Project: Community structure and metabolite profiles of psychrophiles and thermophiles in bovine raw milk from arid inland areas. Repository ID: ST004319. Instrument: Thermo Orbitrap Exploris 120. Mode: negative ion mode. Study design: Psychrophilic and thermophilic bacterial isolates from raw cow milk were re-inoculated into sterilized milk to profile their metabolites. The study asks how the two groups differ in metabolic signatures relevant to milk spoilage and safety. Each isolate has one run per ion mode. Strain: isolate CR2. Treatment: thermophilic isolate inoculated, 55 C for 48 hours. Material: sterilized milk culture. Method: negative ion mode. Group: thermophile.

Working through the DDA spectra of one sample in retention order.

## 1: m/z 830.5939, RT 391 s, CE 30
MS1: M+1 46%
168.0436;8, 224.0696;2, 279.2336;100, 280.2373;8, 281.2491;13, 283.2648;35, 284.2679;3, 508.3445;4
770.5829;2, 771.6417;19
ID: Likely formula C44H84NO8P ([M+HCOO]-, ion C45H85NO10P-).

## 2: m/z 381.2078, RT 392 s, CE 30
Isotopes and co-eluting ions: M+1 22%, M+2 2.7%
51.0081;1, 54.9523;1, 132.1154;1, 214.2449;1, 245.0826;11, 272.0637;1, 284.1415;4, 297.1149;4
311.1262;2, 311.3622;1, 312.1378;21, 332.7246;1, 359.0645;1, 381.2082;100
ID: Likely formula C24H30O4 ([M-H]-, ion C24H29O4-).

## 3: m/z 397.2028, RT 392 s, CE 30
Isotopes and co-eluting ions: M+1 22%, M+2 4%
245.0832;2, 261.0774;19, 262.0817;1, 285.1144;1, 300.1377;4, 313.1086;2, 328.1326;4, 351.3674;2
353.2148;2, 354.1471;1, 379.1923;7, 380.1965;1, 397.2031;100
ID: Composition C24H29O5-; not identified further.

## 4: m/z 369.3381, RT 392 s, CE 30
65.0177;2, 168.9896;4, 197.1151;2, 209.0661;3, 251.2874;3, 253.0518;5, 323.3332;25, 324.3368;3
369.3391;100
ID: Composition C23H45O3-; not identified further.

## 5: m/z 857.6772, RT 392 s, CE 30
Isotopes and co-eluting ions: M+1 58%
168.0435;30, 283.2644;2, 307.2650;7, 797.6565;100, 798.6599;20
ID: SM 42:2;O2, C47H93N2O6P, [M+HCOO]-; sphingomyelin by its class-specific fragments.

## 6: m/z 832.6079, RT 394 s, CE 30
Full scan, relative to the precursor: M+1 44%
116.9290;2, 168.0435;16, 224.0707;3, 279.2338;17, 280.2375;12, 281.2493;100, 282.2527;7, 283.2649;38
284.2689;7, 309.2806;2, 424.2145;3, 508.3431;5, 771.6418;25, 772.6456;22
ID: Peaks explained: 283.2649 C18H35O2-, 281.2493 C18H33O2-, 279.2338 C18H31O2-. [M+HCOO]- of PC 36:1, C44H86NO8P.

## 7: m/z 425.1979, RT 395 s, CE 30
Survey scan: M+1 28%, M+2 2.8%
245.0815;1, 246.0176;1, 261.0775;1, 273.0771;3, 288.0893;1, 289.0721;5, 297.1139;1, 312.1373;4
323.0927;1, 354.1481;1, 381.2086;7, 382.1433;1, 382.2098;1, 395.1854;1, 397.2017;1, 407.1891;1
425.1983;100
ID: Composition C25H29O6-; not identified further.

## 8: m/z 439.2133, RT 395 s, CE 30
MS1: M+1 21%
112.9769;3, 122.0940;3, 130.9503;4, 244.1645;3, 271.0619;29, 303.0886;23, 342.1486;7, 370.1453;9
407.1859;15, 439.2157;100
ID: Main product ions: 303.0886 C16H15O6-, 271.0619 C15H11O5-. Likely formula C26H32O6 ([M-H]-, ion C26H31O6-).

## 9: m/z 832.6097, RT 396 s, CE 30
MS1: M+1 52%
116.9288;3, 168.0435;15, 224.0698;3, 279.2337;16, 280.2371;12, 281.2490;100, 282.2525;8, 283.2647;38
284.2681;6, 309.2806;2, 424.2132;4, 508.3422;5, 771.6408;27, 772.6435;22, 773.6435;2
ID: Assigned ions: 283.2647 C18H35O2-, 281.2490 C18H33O2-, 279.2337 C18H31O2-, 168.0435 C4H11NO4P-. [M+HCOO]- of PC 36:1, C44H86NO8P.

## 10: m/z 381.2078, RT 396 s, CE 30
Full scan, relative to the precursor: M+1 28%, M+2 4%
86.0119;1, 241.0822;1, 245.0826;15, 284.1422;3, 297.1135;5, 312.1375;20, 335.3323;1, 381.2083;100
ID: Composition C24H29O4-; not identified further.

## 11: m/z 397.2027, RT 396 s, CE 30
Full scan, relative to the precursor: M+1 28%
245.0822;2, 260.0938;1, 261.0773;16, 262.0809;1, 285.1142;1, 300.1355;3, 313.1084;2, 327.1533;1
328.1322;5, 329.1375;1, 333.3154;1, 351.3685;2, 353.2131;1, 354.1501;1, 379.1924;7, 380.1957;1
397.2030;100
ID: Fragment formulas: 379.1924 C24H27O4-, 261.0773 C14H13O5-. Likely formula C24H30O5 ([M-H]-, ion C24H29O5-).

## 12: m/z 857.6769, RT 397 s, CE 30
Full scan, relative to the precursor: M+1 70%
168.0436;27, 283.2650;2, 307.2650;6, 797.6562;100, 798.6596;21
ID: Fragments are those of a sphingomyelin. Mass fits SM 42:2;O2, C47H93N2O6P, as [M+HCOO]-.

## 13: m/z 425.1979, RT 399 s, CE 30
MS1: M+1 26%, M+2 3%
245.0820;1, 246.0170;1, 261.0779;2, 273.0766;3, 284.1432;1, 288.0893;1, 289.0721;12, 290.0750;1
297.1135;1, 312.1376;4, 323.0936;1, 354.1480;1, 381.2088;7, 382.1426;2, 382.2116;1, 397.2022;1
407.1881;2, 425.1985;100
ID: Composition C25H29O6-; not identified further.

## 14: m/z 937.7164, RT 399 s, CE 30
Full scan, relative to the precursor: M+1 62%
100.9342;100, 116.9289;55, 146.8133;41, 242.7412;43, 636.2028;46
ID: No confident match or formula.

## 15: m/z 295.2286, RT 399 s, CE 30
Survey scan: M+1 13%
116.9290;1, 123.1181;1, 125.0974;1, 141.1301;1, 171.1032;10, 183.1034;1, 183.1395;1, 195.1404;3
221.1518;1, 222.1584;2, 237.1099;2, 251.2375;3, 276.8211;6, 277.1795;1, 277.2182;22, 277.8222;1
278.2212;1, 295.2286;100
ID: Assigned ions: 277.2182 C18H29O2-, 171.1032 C9H15O3-. Composition C18H31O3-; not identified further.

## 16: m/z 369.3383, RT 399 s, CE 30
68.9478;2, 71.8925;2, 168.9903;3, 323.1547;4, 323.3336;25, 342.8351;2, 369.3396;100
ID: Composition C23H45O3-; not identified further. Class: Fatty Acyls.

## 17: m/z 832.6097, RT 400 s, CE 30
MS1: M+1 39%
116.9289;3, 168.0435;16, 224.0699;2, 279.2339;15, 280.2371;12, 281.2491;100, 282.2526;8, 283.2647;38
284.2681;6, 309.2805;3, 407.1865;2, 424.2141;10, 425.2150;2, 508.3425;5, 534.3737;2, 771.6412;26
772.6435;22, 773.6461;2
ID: Peaks explained: 508.3425 C25H51NO7P-, 283.2647 C18H35O2-, 281.2491 C18H33O2-, 279.2339 C18H31O2-, 168.0435 C4H11NO4P-. [M+HCOO]- of PC 36:1, C44H86NO8P.

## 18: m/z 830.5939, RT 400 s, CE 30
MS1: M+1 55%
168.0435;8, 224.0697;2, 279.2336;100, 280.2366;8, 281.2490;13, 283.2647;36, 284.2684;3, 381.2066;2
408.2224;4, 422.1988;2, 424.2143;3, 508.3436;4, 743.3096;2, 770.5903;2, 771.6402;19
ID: Fragments: 283.2647 C18H35O2-, 281.2490 C18H33O2-, 279.2336 C18H31O2-, 168.0435 C4H11NO4P-. Likely formula C44H84NO8P ([M+HCOO]-, ion C45H85NO10P-). Class: Glycerophospholipids.

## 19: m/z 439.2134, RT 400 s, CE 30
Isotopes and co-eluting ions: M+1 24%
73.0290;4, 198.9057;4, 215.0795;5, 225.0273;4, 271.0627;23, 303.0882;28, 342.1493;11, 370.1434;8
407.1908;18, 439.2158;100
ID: Assigned ions: 303.0882 C16H15O6-, 271.0627 C15H11O5-. Likely formula C26H32O6 ([M-H]-, ion C26H31O6-).

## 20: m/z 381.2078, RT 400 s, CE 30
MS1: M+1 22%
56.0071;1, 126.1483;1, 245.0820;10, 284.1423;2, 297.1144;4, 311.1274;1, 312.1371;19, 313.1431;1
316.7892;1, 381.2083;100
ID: Composition C24H29O4-; not identified further.

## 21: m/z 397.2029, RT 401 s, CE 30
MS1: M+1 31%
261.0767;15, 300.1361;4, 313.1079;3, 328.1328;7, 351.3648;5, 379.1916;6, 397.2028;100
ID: Likely formula C24H30O5 ([M-H]-, ion C24H29O5-).

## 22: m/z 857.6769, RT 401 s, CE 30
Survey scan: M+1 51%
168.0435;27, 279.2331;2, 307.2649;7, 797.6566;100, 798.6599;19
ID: Assigned ions: 797.6566 C46H90N2O6P-, 168.0435 C4H11NO4P-. SM 42:2;O2, C47H93N2O6P, [M+HCOO]-; sphingomyelin by its class-specific fragments.

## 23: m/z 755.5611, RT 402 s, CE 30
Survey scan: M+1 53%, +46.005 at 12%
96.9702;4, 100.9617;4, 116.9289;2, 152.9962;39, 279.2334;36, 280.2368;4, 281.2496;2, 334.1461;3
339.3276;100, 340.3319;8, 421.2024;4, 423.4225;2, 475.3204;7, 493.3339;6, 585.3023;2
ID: Head-group and chain ions give phosphatidic acid: PA 18:2_22:0, C43H81O8P, [M-H]-. Double-bond positions are not determined.

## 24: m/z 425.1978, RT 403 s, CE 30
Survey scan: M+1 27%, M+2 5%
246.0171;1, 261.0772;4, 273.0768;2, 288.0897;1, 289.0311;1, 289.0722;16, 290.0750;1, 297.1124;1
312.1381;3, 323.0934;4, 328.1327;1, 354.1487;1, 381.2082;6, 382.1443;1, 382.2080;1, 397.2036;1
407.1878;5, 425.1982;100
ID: Assigned ions: 407.1878 C25H27O5-, 381.2082 C24H29O4-, 323.0934 C19H15O5-, 289.0722 C15H13O6-. Composition C25H29O6-; not identified further.

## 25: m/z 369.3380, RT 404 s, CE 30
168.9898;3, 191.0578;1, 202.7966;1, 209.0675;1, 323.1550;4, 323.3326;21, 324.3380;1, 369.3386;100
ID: Composition C23H45O3-; not identified further. Class: Fatty Acyls.

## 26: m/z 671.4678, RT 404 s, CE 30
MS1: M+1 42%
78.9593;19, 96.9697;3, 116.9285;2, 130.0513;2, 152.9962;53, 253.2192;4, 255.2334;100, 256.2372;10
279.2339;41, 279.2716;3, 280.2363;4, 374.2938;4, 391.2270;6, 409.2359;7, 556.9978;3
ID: Head-group and chain ions give phosphatidic acid: PA 16:0_18:2, C37H69O8P, [M-H]-.

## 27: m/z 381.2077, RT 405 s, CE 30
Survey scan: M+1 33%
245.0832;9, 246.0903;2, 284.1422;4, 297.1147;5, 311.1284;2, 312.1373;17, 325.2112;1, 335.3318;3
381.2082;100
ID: Composition C24H29O4-; not identified further.

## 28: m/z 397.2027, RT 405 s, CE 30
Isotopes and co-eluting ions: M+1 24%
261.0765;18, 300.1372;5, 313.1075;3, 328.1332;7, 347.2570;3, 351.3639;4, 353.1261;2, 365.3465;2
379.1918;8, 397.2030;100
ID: Likely formula C24H30O5 ([M-H]-, ion C24H29O5-).

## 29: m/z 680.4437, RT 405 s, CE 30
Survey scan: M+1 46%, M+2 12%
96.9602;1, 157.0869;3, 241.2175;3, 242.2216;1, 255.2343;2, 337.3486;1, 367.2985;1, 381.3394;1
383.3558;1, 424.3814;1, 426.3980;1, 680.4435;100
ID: Unassigned.
